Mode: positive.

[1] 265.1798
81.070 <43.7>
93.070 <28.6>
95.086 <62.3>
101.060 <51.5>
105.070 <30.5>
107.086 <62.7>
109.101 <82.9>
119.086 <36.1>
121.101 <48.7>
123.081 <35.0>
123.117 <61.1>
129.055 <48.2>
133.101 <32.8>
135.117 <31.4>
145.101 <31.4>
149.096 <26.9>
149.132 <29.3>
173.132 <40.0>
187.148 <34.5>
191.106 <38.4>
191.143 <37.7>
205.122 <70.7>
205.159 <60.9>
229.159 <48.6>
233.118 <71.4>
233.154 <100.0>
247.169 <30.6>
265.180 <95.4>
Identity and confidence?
Ion formula C16H25O3+; adduct and structure open. Estimated probability 0.97. RT = 10.1 min.
Peak formulas, by exact mass: 265.180 C16H25O3+ precursor; 247.169 C16H23O2+; 233.154 C15H21O2+; 229.159 C16H21O+; 205.159 C14H21O+; 205.122 C13H17O2+; 191.143 C13H19O+; 191.106 C12H15O2+; 187.148 C14H19+; 173.132 C13H17+; 149.132 C11H17+; 149.096 C10H13O+; 135.117 C10H15+; 129.055 C6H9O3+; 123.117 C9H15+; 119.086 C9H11+; 109.101 C8H13+; 107.086 C8H11+; 105.070 C8H9+; 101.060 C5H9O2+; 95.086 C7H11+; 93.070 C7H9+; 81.070 C6H9+

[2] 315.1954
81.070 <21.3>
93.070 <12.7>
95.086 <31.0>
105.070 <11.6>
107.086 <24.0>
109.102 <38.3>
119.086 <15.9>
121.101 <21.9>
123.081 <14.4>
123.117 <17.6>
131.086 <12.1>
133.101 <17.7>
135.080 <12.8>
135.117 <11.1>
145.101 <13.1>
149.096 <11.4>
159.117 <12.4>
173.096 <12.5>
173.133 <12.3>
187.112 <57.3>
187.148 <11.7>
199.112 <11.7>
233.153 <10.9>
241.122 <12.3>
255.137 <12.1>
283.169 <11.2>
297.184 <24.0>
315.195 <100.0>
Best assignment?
Ion formula C20H27O3+; adduct and structure open. Estimated probability 1.00. RT = 10.1 min.
Peak formulas, by exact mass: 315.195 C20H27O3+ precursor; 241.122 C16H17O2+; 199.112 C14H15O+; 187.148 C14H19+; 187.112 C13H15O+; 173.133 C13H17+; 173.096 C12H13O+; 159.117 C12H15+; 149.096 C10H13O+; 135.117 C10H15+; 131.086 C10H11+; 123.117 C9H15+; 119.086 C9H11+; 109.102 C8H13+; 107.086 C8H11+; 105.070 C8H9+; 95.086 C7H11+; 93.070 C7H9+; 81.070 C6H9+

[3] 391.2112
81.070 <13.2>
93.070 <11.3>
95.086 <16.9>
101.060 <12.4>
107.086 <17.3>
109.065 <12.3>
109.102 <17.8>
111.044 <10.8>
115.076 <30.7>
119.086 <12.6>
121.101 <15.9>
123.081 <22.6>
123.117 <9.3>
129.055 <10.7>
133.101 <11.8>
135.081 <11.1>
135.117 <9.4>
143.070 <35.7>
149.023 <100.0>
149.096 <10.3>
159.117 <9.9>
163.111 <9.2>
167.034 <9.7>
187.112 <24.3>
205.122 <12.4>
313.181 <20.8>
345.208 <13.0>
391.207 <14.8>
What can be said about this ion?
Ion formula C22H31O6+; adduct and structure open. Estimated probability 0.99. RT = 10.0 min.
Peak formulas, by exact mass: 345.208 C21H29O4+; 313.181 C20H25O3+; 205.122 C13H17O2+; 187.112 C13H15O+; 167.034 C8H7O4+; 163.111 C11H15O+; 159.117 C12H15+; 149.096 C10H13O+; 149.023 C8H5O3+; 143.070 C7H11O3+; 135.117 C10H15+; 129.055 C6H9O3+; 123.117 C9H15+; 119.086 C9H11+; 115.076 C6H11O2+; 111.044 C6H7O2+; 109.102 C8H13+; 109.065 C7H9O+; 107.086 C8H11+; 101.060 C5H9O2+; 95.086 C7H11+; 93.070 C7H9+; 81.070 C6H9+

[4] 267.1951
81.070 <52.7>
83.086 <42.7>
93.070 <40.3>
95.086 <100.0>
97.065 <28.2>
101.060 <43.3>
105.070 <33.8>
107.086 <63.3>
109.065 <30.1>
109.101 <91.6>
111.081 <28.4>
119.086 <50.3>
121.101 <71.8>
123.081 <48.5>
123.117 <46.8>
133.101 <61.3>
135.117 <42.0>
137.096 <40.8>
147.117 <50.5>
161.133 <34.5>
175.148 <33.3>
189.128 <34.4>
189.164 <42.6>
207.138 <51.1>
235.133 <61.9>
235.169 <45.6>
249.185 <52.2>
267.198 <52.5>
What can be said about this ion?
Ion formula C16H27O3+; adduct and structure open. Estimated probability 0.97. RT = 10.0 min.
Peak formulas, by exact mass: 267.198 C16H27O3+ precursor; 249.185 C16H25O2+; 235.169 C15H23O2+; 189.164 C14H21+; 189.128 C13H17O+; 175.148 C13H19+; 161.133 C12H17+; 147.117 C11H15+; 137.096 C9H13O+; 135.117 C10H15+; 123.117 C9H15+; 119.086 C9H11+; 111.081 C7H11O+; 109.101 C8H13+; 109.065 C7H9O+; 107.086 C8H11+; 105.070 C8H9+; 101.060 C5H9O2+; 97.065 C6H9O+; 95.086 C7H11+; 93.070 C7H9+; 83.086 C6H11+; 81.070 C6H9+

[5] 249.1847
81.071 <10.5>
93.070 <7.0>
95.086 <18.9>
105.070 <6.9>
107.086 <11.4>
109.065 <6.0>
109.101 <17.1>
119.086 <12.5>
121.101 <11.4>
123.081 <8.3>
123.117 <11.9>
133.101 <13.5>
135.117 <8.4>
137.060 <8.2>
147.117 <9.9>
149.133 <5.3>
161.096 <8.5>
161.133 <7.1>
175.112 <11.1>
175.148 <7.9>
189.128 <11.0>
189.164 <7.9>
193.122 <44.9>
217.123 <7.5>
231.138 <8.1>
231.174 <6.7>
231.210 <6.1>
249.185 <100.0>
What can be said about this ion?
Ion formula C16H25O2+; adduct and structure open. Estimated probability 1.00. RT = 10.3 min.
Peak formulas, by exact mass: 249.185 C16H25O2+ precursor; 231.174 C16H23O+; 193.122 C12H17O2+; 189.164 C14H21+; 189.128 C13H17O+; 175.148 C13H19+; 175.112 C12H15O+; 161.133 C12H17+; 161.096 C11H13O+; 149.133 C11H17+; 147.117 C11H15+; 137.060 C8H9O2+; 135.117 C10H15+; 123.117 C9H15+; 119.086 C9H11+; 109.101 C8H13+; 109.065 C7H9O+; 107.086 C8H11+; 105.070 C8H9+; 95.086 C7H11+; 93.070 C7H9+; 81.071 C6H9+

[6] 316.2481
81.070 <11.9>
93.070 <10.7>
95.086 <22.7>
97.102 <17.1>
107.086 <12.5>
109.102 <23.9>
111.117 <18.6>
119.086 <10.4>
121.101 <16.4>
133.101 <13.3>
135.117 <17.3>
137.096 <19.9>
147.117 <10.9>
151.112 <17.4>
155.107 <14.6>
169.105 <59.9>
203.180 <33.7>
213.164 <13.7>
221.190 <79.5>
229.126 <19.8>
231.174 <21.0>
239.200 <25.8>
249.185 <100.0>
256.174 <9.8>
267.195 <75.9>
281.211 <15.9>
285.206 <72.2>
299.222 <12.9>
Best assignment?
Ion C17H34NO4+, likely [M+NH4]+ of C17H30O4; structure open. Estimated probability 0.98. RT = 10.2 min.
Peak formulas, by exact mass: 281.211 C17H29O3+; 267.195 C16H27O3+; 249.185 C16H25O2+; 239.200 C15H27O2+; 231.174 C16H23O+; 221.190 C15H25O+; 213.164 C16H21+; 203.180 C15H23+; 155.107 C9H15O2+; 151.112 C10H15O+; 147.117 C11H15+; 137.096 C9H13O+; 135.117 C10H15+; 119.086 C9H11+; 111.117 C8H15+; 109.102 C8H13+; 107.086 C8H11+; 97.102 C7H13+; 95.086 C7H11+; 93.070 C7H9+; 81.070 C6H9+

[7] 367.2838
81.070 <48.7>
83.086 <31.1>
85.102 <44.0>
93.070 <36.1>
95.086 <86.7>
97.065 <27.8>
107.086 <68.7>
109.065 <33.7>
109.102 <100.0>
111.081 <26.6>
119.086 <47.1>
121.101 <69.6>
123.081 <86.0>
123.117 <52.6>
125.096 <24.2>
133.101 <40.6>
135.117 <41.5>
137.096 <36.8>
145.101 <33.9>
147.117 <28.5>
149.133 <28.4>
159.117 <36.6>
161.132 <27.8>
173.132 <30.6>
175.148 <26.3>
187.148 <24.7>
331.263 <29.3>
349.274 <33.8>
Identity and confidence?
Ion formula C22H39O4+; adduct and structure open. Estimated probability 0.99. RT = 10.1 min.
Peak formulas, by exact mass: 349.274 C22H37O3+; 187.148 C14H19+; 175.148 C13H19+; 173.132 C13H17+; 161.132 C12H17+; 159.117 C12H15+; 149.133 C11H17+; 147.117 C11H15+; 137.096 C9H13O+; 135.117 C10H15+; 125.096 C8H13O+; 123.117 C9H15+; 119.086 C9H11+; 111.081 C7H11O+; 109.102 C8H13+; 109.065 C7H9O+; 107.086 C8H11+; 97.065 C6H9O+; 95.086 C7H11+; 93.070 C7H9+; 85.102 C6H13+; 83.086 C6H11+; 81.070 C6H9+

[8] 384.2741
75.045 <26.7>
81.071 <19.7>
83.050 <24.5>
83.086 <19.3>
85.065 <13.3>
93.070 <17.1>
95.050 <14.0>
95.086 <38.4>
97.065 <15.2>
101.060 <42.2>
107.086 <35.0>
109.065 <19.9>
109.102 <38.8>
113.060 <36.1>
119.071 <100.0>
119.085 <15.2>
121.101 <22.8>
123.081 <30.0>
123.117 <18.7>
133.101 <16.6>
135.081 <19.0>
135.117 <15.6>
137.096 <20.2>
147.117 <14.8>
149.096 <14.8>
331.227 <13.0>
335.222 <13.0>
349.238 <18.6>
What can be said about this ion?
Ion formula C21H38NO5+; adduct and structure open. Estimated probability 1.00. RT = 10.0 min.
Peak formulas, by exact mass: 349.238 C21H33O4+; 335.222 C20H31O4+; 331.227 C21H31O3+; 149.096 C10H13O+; 147.117 C11H15+; 137.096 C9H13O+; 135.117 C10H15+; 123.117 C9H15+; 119.071 C5H11O3+; 113.060 C6H9O2+; 109.102 C8H13+; 109.065 C7H9O+; 107.086 C8H11+; 101.060 C5H9O2+; 97.065 C6H9O+; 95.086 C7H11+; 95.050 C6H7O+; 93.070 C7H9+; 85.065 C5H9O+; 83.086 C6H11+; 83.050 C5H7O+; 81.071 C6H9+; 75.045 C3H7O2+

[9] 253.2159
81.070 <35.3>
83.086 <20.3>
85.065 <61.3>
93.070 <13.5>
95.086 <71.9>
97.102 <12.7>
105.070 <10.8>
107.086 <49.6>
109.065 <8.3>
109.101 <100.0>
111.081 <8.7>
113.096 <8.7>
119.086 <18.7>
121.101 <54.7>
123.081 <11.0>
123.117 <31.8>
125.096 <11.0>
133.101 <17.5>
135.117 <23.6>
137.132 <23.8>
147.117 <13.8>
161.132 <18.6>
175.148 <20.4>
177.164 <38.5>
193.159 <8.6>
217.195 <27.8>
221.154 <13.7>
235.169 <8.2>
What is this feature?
Ion formula C16H29O2+; adduct and structure open. Class: Fatty Acyls. Estimated probability 1.00. RT = 10.2 min.
Peak formulas, by exact mass: 217.195 C16H25+; 193.159 C13H21O+; 177.164 C13H21+; 175.148 C13H19+; 137.132 C10H17+; 135.117 C10H15+; 125.096 C8H13O+; 123.117 C9H15+; 119.086 C9H11+; 113.096 C7H13O+; 111.081 C7H11O+; 109.101 C8H13+; 109.065 C7H9O+; 107.086 C8H11+; 105.070 C8H9+; 97.102 C7H13+; 95.086 C7H11+; 93.070 C7H9+; 85.065 C5H9O+; 83.086 C6H11+; 81.070 C6H9+

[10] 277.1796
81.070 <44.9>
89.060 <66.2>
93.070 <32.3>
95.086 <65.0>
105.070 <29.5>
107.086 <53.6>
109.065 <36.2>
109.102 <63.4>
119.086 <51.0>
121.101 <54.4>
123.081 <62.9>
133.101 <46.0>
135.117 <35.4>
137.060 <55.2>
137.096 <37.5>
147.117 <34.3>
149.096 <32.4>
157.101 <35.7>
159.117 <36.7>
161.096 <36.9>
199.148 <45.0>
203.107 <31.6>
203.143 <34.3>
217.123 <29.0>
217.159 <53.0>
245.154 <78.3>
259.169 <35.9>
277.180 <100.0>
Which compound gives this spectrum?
Ion formula C17H25O3+; adduct and structure open. Estimated probability 1.00. RT = 10.0 min.
Peak formulas, by exact mass: 277.180 C17H25O3+ precursor; 259.169 C17H23O2+; 245.154 C16H21O2+; 217.159 C15H21O+; 217.123 C14H17O2+; 203.143 C14H19O+; 203.107 C13H15O2+; 199.148 C15H19+; 161.096 C11H13O+; 159.117 C12H15+; 157.101 C12H13+; 149.096 C10H13O+; 147.117 C11H15+; 137.096 C9H13O+; 137.060 C8H9O2+; 135.117 C10H15+; 119.086 C9H11+; 109.102 C8H13+; 109.065 C7H9O+; 107.086 C8H11+; 105.070 C8H9+; 95.086 C7H11+; 93.070 C7H9+; 81.070 C6H9+

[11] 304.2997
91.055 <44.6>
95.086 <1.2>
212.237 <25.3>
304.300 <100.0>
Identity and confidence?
[M]+ of C21H38N: Benzododecinium, CCCCCCCCCCCC[N+](C)(C)Cc1ccccc1, or an isomer much like it. Class: Benzene and substituted derivatives. Estimated probability 0.97. RT = 10.1 min.
Peak formulas, by exact mass: 304.300 C21H38N+ precursor; 212.237 C14H30N+; 91.055 C7H7+
Structure candidates for C21H38N [M]+, most likely first: Benzododecinium, CCCCCCCCCCCC[N+](C)(C)Cc1ccccc1, p=0.97; other, p=0.03

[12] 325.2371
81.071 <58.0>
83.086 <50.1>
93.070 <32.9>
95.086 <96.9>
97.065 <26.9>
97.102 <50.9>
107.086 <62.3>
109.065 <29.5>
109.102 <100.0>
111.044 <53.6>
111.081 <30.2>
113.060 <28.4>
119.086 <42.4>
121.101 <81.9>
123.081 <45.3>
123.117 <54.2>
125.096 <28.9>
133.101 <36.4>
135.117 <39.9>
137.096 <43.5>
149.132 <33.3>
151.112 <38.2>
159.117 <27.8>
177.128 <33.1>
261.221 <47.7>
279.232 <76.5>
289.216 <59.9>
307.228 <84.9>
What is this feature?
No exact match. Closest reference: FA 18:2;O3 ([M+H-H2O]+ 311.2217), shifted by +14.0157 (+CH2). Ion formula C19H33O4+. The formula is firmer than the structure. RT = 10.0 min.
Peak formulas, by exact mass: 307.228 C19H31O3+; 177.128 C12H17O+; 159.117 C12H15+; 151.112 C10H15O+; 149.132 C11H17+; 137.096 C9H13O+; 135.117 C10H15+; 125.096 C8H13O+; 123.117 C9H15+; 119.086 C9H11+; 111.081 C7H11O+; 109.102 C8H13+; 109.065 C7H9O+; 107.086 C8H11+; 97.102 C7H13+; 97.065 C6H9O+; 95.086 C7H11+; 93.070 C7H9+; 83.086 C6H11+; 81.071 C6H9+

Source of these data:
Source given for the study: environmental samples
Acquired on: Q Exactive
Run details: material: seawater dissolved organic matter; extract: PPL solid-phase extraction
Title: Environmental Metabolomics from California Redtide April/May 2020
Tags: DOM, Environmental Metabolomics, Red Tide, Bloom
Accession: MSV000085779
